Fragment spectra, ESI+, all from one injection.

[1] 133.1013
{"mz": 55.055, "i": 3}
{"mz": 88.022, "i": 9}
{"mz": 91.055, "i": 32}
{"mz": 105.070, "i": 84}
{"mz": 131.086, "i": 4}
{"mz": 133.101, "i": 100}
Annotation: Ion formula C10H13+; adduct and structure open. Eluted at 18.0 min.
Peaks: 133.101: precursor; 105.070: C8H9+ (C2H4 lost); 91.055: C7H7+ (C3H6 lost)

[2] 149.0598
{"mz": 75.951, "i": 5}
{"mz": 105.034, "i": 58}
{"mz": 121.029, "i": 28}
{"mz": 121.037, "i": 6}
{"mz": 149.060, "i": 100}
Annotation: Likely formula C9H8O2 ([M+H]+, ion C9H9O2+). Eluted at 15.3 min.
Structure candidates for C9H8O2 [M+H]+, most likely first: Vinyl benzoate, C=COC(=O)c1ccccc1, p=0.30; 6,7-didehydro-3,4-dihydro-2H-benzo[b][1,4]dioxepine, c1ccc2c(c#1)OCCCO2, p=0.14; other, p=0.56
Peaks: 149.060: precursor; 121.029: C7H5O2+ (C2H4 lost); 105.034: C7H5O+ (C2H4O lost)

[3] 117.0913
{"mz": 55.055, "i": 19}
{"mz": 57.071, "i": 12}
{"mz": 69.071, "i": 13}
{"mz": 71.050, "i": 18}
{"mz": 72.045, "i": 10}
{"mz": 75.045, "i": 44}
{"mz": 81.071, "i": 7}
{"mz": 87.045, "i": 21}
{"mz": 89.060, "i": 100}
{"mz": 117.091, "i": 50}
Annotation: Likely formula C6H12O2 ([M+H]+, ion C6H13O2+). Class: Fatty Acyls. Eluted at 16.9 min.
Structure candidates for C6H12O2 [M+H]+, most likely first: hexanoate, CCCCCC(=O)O, p=0.36; 4-Methylvaleric acid, CC(C)CCC(=O)O, p=0.10; 2-Methylvaleric Acid, CCCC(C)C(=O)O, p=0.05; CCC(C)CC(=O)O, p=0.04; other, p=0.45
Peaks: 117.091: precursor; 89.060: C4H9O2+ (C2H4 lost); 87.045: C4H7O2+ (C2H6 lost); 81.071: C6H9+ (2 H2O lost); 75.045: C3H7O2+ (C3H6 lost); 71.050: C4H7O+ (C2H6O lost); 69.071: C5H9+ (CH4O2 lost); 57.071: C4H9+ (C2H4O2 lost); 55.055: C4H7+ (C2H6O2 lost)

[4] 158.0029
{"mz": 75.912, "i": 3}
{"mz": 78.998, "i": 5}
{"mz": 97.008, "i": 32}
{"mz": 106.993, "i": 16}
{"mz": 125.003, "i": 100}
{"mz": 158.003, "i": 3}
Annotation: Not annotated. Eluted at 16.1 min.

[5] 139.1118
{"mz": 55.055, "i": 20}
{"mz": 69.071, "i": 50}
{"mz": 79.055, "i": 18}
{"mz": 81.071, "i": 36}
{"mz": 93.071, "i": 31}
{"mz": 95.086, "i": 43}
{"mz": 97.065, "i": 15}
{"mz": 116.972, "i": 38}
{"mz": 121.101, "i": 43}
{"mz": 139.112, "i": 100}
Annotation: Ion formula C9H15O+; adduct and structure open. Eluted at 16.3 min.
Peaks: 139.112: precursor; 121.101: C9H13+ (H2O lost); 97.065: C6H9O+ (C3H6 lost); 95.086: C7H11+ (C2H4O lost); 93.071: C7H9+ (C2H6O lost); 81.071: C6H9+ (C3H6O lost); 79.055: C6H7+ (C3H8O lost); 69.071: C5H9+ (C4H6O lost); 55.055: C4H7+ (C5H8O lost)

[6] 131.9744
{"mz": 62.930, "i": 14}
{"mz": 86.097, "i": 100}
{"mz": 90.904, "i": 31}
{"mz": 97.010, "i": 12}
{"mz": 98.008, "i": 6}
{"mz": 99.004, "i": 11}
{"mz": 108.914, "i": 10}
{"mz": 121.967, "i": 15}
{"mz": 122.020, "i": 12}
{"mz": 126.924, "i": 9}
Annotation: No confident match or formula. Eluted at 16.4 min.

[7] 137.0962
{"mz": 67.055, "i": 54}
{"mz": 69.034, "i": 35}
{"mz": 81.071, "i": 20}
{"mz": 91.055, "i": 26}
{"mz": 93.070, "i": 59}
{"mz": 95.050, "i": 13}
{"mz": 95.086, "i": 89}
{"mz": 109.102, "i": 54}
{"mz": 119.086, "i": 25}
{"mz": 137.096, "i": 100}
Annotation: Ion formula C9H13O+; adduct and structure open. Eluted at 15.4 min.
Peaks: 137.096: precursor; 119.086: C9H11+ (H2O lost); 109.102: C8H13+ (CO lost); 95.086: C7H11+ (C2H2O lost); 95.050: C6H7O+ (C3H6 lost); 93.070: C7H9+ (C2H4O lost); 91.055: C7H7+ (C2H6O lost); 81.071: C6H9+ (C3H4O lost); 69.034: C4H5O+ (C5H8 lost); 67.055: C5H7+ (C4H6O lost)

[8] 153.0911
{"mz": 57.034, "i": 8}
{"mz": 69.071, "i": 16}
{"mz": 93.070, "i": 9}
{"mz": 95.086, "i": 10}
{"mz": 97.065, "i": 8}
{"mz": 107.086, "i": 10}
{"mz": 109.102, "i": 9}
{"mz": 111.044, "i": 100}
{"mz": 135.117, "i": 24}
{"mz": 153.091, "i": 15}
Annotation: Ion formula C9H13O2+; adduct and structure open. Eluted at 15.3 min.
Structure candidates, most likely first: 2-Isopropyl-1,4-benzenediol, CC(C)c1cc(O)ccc1O as [M+H]+, p=0.07; 4-hydroxybut-2-enyl 3-methylbut-2-enoate, CC(C)=CC(=O)OCC=CCO as [M+H-H2O]+, p=0.03; other, p=0.90
Peaks: 153.091: precursor; 111.044: C6H7O2+ (C3H6 lost); 109.102: C8H13+ (CO2 lost); 107.086: C8H11+ (CH2O2 lost); 97.065: C6H9O+ (C3H4O lost); 95.086: C7H11+ (C2H2O2 lost); 93.070: C7H9+ (C2H4O2 lost); 69.071: C5H9+ (C4H4O2 lost); 57.034: C3H5O+ (C6H8O lost)

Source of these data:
Acquired on: Q Exactive
Run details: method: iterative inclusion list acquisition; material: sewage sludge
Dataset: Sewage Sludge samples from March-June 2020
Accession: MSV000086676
